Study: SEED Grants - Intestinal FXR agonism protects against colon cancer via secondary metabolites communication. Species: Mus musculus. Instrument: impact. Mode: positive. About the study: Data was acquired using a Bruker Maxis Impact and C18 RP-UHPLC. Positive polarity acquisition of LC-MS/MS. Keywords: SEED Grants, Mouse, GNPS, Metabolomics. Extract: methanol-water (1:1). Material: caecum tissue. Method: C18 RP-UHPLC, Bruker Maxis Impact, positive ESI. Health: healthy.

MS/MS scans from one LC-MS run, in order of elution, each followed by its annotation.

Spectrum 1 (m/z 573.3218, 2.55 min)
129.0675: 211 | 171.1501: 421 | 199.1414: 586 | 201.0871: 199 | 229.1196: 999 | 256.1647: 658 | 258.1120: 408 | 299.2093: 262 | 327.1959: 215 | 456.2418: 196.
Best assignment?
C25H45N6O9+; most likely C25H44N6O9 as [M+H]+. No structure assigned. Likely class: Carboxylic acids and derivatives. Confidence 0.94.
Peak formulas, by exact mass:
  171.1501: C9H19N2O+
  201.0871: C8H13N2O4+
  229.1196: C11H13N6+
  256.1647: C12H22N3O3+
  258.1120: C15H16NO3+
Structure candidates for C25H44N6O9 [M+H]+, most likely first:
  CC(NC(=O)CNC(=O)C(NC(=O)C(N)C(C)C)C(C)C)C(=O)NC(CCC(=O)O)C(=O)NC(C(=O)O)C(C)C (in silico) (11%)
  something else (89%)

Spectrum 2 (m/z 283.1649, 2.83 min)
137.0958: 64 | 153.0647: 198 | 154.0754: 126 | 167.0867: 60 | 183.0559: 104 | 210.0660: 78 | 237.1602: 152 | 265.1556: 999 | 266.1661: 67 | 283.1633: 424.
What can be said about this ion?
C14H23N2O4+; most likely C14H22N2O4 as [M+H]+. No structure assigned. Confidence 0.90.
Peak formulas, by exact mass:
  137.0958: C9H13O+
  237.1602: C13H21N2O2+
  265.1556: C14H21N2O3+
  283.1633: C14H23N2O4+ (precursor)

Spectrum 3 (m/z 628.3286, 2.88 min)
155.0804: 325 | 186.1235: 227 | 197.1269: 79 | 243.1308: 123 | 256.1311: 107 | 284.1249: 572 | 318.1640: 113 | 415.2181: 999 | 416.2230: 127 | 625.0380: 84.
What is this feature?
C27H46N7O10+; most likely C27H45N7O10 as [M+H]+. No structure assigned. Confidence 0.92.
Peak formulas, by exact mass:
  155.0804: C5H9N5O+•
  186.1235: C8H16N3O2+
  243.1308: C6H19N4O6+
  256.1311: C12H14N7+
  318.1640: C11H22N6O5+•
  415.2181: C18H31N4O7+
Structure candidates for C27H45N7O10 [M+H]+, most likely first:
  CCC(C)C(NC(=O)C(CCC(=O)O)NC(=O)CNC(=O)C1CCCN1C(=O)C(NC(=O)C(N)CC(N)=O)C(C)C)C(=O)O (in silico) (8%)
  CC(C)CC(NC(=O)C(CCC(=O)O)NC(=O)CNC(=O)C1CCCN1C(=O)C(NC(=O)C(N)CC(N)=O)C(C)C)C(=O)O (in silico) (3%)
  something else (89%)
